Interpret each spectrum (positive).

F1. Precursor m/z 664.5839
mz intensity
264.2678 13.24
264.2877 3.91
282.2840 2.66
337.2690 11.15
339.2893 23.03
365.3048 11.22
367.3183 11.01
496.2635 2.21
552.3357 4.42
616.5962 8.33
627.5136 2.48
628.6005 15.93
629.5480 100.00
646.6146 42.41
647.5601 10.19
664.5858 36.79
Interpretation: Fragments are those of a diacylglycerol. Mass fits DG 38:3, C41H74O5, as [M+NH4]+. Only the total of carbons and double bonds is known. RT 495 s.
Fragment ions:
- 664.5858 = C41H78NO5+ precursor
- 647.5601 = C41H75O5+ (loss of NH3)
- 629.5480 = C41H73O4+ (loss of H2O + NH3)
- 367.3183 = C23H43O3+
- 365.3048 = C23H41O3+
- 339.2893 = C21H39O3+
- 264.2678 = C18H34N+

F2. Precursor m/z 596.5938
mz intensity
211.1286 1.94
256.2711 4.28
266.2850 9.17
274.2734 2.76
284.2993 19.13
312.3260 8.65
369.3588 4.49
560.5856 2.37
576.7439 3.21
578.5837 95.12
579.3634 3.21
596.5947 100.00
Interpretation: [M+H]+ of Cer 38:0;O2, C38H77NO3; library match, given at the level the spectrum supports. Sum composition; the individual chains are not resolved. RT 492 s.
Fragment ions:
- 596.5947 = C38H78NO3+ precursor
- 578.5837 = C38H76NO2+ (loss of H2O)
- 312.3260 = C20H42NO+
- 266.2850 = C18H36N+

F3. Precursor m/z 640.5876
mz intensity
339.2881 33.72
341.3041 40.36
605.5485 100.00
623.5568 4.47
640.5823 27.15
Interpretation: C39H78NO5+; most likely C39H74O5 as [M+NH4]+. No structure assigned. RT 511 s.
Fragment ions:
- 640.5823 = C39H78NO5+ precursor
- 623.5568 = C39H75O5+ (loss of NH3)
- 605.5485 = C39H73O4+ (loss of H2O + NH3)
- 341.3041 = C21H41O3+
- 339.2881 = C21H39O3+

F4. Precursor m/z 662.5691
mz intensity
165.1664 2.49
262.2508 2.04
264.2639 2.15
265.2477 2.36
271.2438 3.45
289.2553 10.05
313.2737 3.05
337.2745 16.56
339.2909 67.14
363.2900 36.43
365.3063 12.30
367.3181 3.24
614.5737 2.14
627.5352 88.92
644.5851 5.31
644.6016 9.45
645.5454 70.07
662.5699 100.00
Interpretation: [M+NH4]+ of DG 38:4, C41H72O5 (rule-based lipid annotation). Sum composition; the individual chains are not resolved. RT 474 s.
Fragment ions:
- 662.5699 = C41H76NO5+ precursor
- 645.5454 = C41H73O5+ (loss of NH3)
- 627.5352 = C41H71O4+ (loss of H2O + NH3)
- 365.3063 = C23H41O3+
- 363.2900 = C23H39O3+
- 339.2909 = C21H39O3+
- 337.2745 = C21H37O3+

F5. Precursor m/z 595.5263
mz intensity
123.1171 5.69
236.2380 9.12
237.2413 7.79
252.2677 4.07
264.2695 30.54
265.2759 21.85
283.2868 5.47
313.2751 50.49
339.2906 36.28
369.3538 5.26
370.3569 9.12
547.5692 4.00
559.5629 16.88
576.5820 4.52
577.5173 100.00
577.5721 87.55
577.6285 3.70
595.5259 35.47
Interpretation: C37H71O5+; most likely C37H70O5 as [M+H]+. No structure assigned. RT 482 s.
Fragment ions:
- 595.5259 = C37H71O5+ precursor
- 577.5173 = C37H69O4+ (loss of H2O)
- 339.2906 = C21H39O3+
- 313.2751 = C19H37O3+
- 123.1171 = C9H15+

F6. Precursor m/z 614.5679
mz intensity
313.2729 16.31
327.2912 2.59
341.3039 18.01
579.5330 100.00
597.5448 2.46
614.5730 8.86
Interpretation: C37H76NO5+; most likely C37H72O5 as [M+NH4]+. No structure assigned. RT 508 s.
Fragment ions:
- 614.5730 = C37H76NO5+ precursor
- 579.5330 = C37H71O4+ (loss of H2O + NH3)
- 341.3039 = C21H41O3+
- 313.2729 = C19H37O3+

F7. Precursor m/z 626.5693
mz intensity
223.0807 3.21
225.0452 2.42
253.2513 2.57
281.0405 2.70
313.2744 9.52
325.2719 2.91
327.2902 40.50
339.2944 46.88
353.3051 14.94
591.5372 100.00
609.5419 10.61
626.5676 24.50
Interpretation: The ion is C38H76NO5+. Class: Glycerolipids. RT 495 s.
Fragment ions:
- 626.5676 = C38H76NO5+ precursor
- 609.5419 = C38H73O5+ (loss of NH3)
- 591.5372 = C38H71O4+ (loss of H2O + NH3)
- 353.3051 = C22H41O3+
- 339.2944 = C24H37N+•
- 327.2902 = C20H39O3+
- 313.2744 = C19H37O3+

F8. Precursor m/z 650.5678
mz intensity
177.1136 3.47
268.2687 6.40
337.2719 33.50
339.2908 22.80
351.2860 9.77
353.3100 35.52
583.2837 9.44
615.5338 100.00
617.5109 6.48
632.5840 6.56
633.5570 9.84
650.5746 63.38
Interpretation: The ion is C40H76NO5+. RT 482 s.
Fragment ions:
- 650.5746 = C40H76NO5+ precursor
- 615.5338 = C40H71O4+ (loss of H2O + NH3)
- 353.3100 = C25H39N+•
- 339.2908 = C21H39O3+
- 337.2719 = C21H37O3+

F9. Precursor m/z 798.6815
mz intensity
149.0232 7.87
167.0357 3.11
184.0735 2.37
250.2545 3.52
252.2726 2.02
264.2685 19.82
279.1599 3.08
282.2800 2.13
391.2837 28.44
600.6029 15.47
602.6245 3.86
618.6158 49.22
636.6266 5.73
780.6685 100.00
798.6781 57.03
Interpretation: C47H92NO8+; most likely C47H91NO8 as [M+H]+. No structure assigned. RT 493 s.
Fragment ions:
- 798.6781 = C47H92NO8+ precursor
- 780.6685 = C47H90NO7+ (loss of H2O)
- 636.6266 = C41H82NO3+
- 618.6158 = C41H80NO2+
- 391.2837 = C24H39O4+
- 264.2685 = C18H34N+
- 149.0232 = C8H5O3+

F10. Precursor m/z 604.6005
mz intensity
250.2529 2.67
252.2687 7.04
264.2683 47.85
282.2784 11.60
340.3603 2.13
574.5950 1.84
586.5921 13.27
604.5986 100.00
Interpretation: The ion is C40H78NO2+. Class: Sphingolipids. RT 510 s.
Fragment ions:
- 604.5986 = C40H78NO2+ precursor
- 586.5921 = C40H76NO+ (loss of H2O)
- 282.2784 = C18H36NO+
- 264.2683 = C18H34N+
- 252.2687 = C17H34N+
- 250.2529 = C17H32N+

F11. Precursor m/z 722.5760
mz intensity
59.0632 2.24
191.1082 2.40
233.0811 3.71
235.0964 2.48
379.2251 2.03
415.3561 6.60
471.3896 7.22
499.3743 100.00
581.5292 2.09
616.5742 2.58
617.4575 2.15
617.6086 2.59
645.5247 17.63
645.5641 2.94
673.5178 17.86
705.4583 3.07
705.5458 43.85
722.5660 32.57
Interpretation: C43H77N3NaO4+ fits the precursor and fragments; [M+Na]+ of C43H77N3O4. Structure not assigned. RT 503 s.
Fragment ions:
- 645.5247 = C42H70NaO3+ (loss of CH7N3O)
- 499.3743 = C30H52NaO4+
- 471.3896 = C28H52N2NaO2+

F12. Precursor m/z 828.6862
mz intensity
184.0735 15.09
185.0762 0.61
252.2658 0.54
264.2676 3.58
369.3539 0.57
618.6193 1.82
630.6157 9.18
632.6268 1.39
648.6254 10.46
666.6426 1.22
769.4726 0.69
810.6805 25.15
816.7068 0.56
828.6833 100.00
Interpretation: C48H94NO9+ fits the precursor and fragments; [M+H]+ of C48H93NO9. Structure not assigned. RT 499 s.
Fragment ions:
- 828.6833 = C48H94NO9+ precursor
- 810.6805 = C48H92NO8+ (loss of H2O)
- 666.6426 = C42H84NO4+
- 648.6254 = C42H82NO3+
- 630.6157 = C42H80NO2+
- 618.6193 = C41H80NO2+
- 264.2676 = C18H34N+
- 184.0735 = C9H12O4+•

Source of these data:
Organism: Homo sapiens
Time: visit 4
Clinical group: metabolic syndrome
Material: plasma
Title: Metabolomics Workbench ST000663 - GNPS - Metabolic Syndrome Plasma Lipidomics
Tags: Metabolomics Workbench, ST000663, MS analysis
